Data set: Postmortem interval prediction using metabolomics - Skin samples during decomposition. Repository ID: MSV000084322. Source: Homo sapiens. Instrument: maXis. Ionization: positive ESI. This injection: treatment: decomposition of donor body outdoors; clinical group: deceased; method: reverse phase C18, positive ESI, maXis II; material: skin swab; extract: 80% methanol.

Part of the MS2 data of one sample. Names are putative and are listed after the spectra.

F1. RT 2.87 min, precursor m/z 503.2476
strong (>30%): 191.1437 [C13H19O+] 209.1531 [C13H21O2+]
medium (5-30%): 133.1022 [C10H13+] 137.0973 [C9H13O+] 173.1265 192.1450 210.1585 371.2033 [C19H31O7+]
weak (<5%): 149.1326 [C11H17+] 164.1358 181.0512 211.1382 372.2063
F2. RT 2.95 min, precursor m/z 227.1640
strong (>30%): 109.1003 [C8H13+] 127.1134 [C8H15O+] 191.1406 209.1536 [C13H21O2+] 227.1623 [precursor]
medium (5-30%): 95.0870 [C7H11+] 99.0417 107.0879 121.0994 123.0805 [C8H11O+] 128.1199 133.0984 149.1330 [C11H17+] 151.1149 167.1425 [C11H19O+] 168.1418 169.1210 [C10H17O2+] 173.1203
F3. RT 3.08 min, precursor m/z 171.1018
strong (>30%): 97.1022 [C7H13+] 125.0960 [C8H13O+]
medium (5-30%): 83.0871 [C6H11+] 98.1027 107.0856 [C8H11+] 126.0985 143.1071 [C8H15O2+] 153.0912 [C9H13O2+] 171.1015 [precursor]
weak (<5%): 91.0617 101.1005 111.0854 135.0538 135.0790 136.0778
F4. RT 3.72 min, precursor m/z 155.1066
strong (>30%): 95.0856 [C7H11+] 109.1002 [C8H13+] 155.1057 [precursor]
medium (5-30%): 83.0868 [C6H11+] 85.0029 99.0280 99.0784 102.0623 113.0579 113.9625 119.0563 119.0865 [C9H11+] 135.0838 137.0945 [C9H13O+]
weak (<5%): 81.0704 [C6H9+] 105.0400
F5. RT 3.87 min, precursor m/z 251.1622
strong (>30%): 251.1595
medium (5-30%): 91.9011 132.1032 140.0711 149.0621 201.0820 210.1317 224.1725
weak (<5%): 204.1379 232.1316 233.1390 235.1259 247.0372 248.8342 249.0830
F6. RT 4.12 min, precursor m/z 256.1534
strong (>30%): 163.0757 [C10H11O2+] 239.1256 [C13H19O4+]
medium (5-30%): 105.0338 [C7H5O+] 117.0918 [C6H13O2+] 164.0779 179.0063 215.0257 240.1333
weak (<5%): 104.9956 118.0924 122.9748 123.0437 173.0483 189.0418 197.0062 206.0948 209.0677 237.1646
F7. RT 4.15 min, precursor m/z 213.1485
strong (>30%): 177.1264 [C12H17O+] 195.1366 [C12H19O2+] 213.1471 [precursor]
medium (5-30%): 81.0711 [C6H9+] 91.0557 [C7H7+] 93.0650 99.0423 111.0812 [C7H11O+] 135.1165 [C10H15+] 147.1219 149.1314 [C11H17+] 150.0705 159.1171 [C12H15+] 160.1160 167.1432 [C11H19O+] 195.0892 196.1312 196.1460
F8. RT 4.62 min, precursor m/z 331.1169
strong (>30%): 149.0598 [C9H9O2+] 165.0548 [C9H9O3+]
medium (5-30%): 121.0280 [C7H5O2+] 150.0643 166.0592
weak (<5%): 105.0305 122.0373 166.0272 275.1720
F9. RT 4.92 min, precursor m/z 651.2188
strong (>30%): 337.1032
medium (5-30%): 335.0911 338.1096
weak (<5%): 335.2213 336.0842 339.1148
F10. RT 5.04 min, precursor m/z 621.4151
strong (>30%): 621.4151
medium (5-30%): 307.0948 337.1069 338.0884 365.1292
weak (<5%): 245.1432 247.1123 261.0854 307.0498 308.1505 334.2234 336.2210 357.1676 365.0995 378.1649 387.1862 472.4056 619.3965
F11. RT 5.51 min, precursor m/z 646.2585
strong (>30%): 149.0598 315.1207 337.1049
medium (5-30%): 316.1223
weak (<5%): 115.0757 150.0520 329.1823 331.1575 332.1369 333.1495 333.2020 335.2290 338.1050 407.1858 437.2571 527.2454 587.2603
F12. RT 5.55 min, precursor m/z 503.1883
strong (>30%): 149.0597 [C9H9O2+]
medium (5-30%): 105.0329 [C7H5O+] 150.0635 193.0863 [C11H13O3+] 293.0985 337.1284 [C17H21O7+]
weak (<5%): 99.0437 [C5H7O2+] 194.0858 294.1028

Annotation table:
F1 (503.2476): Formula C24H38O11, ion [M+H]+. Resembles Eriojaposide A (CC1=CC(=O)CC(C)(C)C1C=CC(C)OC1OC(COC2OCC(O)C(O)C2O)C(O)C(O)C1O) but not peak for peak; possibly an isomer.
F2 (227.1640): Likely formula C13H22O3 ([M+H]+, ion C13H23O3+).
F3 (171.1018): Ion formula C9H15O3+; adduct and structure open.
F4 (155.1066): Likely formula C9H14O2 ([M+H]+, ion C9H15O2+).
Possible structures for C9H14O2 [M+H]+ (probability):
- Octahydrocoumarin, trans-(-)-, O=C1CCC2CCCCC2O1 (33%)
- 5-pent-1-enyloxolan-2-one, CCCC=CC1CCC(=O)O1 (18%)
- 5-(3-methylbut-1-enyl)oxolan-2-one, CC(C)C=CC1CCC(=O)O1 (5%)
- 5-(2,2-dimethylcyclopropyl)oxolan-2-one, CC1(C)CC1C1CCC(=O)O1 (3%)
- not listed (41%)
F5 (251.1622): No confident match or formula.
F6 (256.1534): Likely formula C13H18O4 ([M+NH4]+, ion C13H22NO4+). Estimated probability 0.94.
Possible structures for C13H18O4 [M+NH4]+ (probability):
- 1-(2-hydroxypropoxy)propan-2-yl benzoate, CC(O)COCC(C)OC(=O)c1ccccc1 (28%)
- 1-(1-hydroxypropan-2-yloxy)propan-2-yl benzoate, CC(CO)OCC(C)OC(=O)c1ccccc1 (9%)
- 2-(2-hydroxypropoxy)propyl benzoate, CC(O)COC(C)COC(=O)c1ccccc1 (7%)
- 2-(1-hydroxypropan-2-yloxy)propyl benzoate, CC(CO)OC(C)COC(=O)c1ccccc1 (3%)
- not listed (53%)
F7 (213.1485): Ion formula C12H21O3+; adduct and structure open. Estimated probability 0.99.
F8 (331.1169): Likely formula C18H18O6 ([M+H]+, ion C18H19O6+). Estimated probability 0.93.
Possible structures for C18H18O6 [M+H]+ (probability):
- O=C(OCCOCCOC(=O)c1ccc(O)cc1)c1ccccc1 (in silico) (15%)
- O=C(OCCOCCOC(=O)c1ccccc1O)c1ccccc1 (in silico) (3%)
- not listed (82%)
F9 (651.2188): Ion formula C36H36NaO10+; adduct and structure open.
F10 (621.4151): No annotation.
F11 (646.2585): No confident match or formula.
F12 (503.1883): Likely formula C26H30O10 ([M+H]+, ion C26H31O10+).
Possible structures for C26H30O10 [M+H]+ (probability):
- O=C(CCC(=O)OCCOCCOC(=O)c1ccccc1)OCCOCCOC(=O)c1ccccc1 (in silico) (22%)
- not listed (78%)
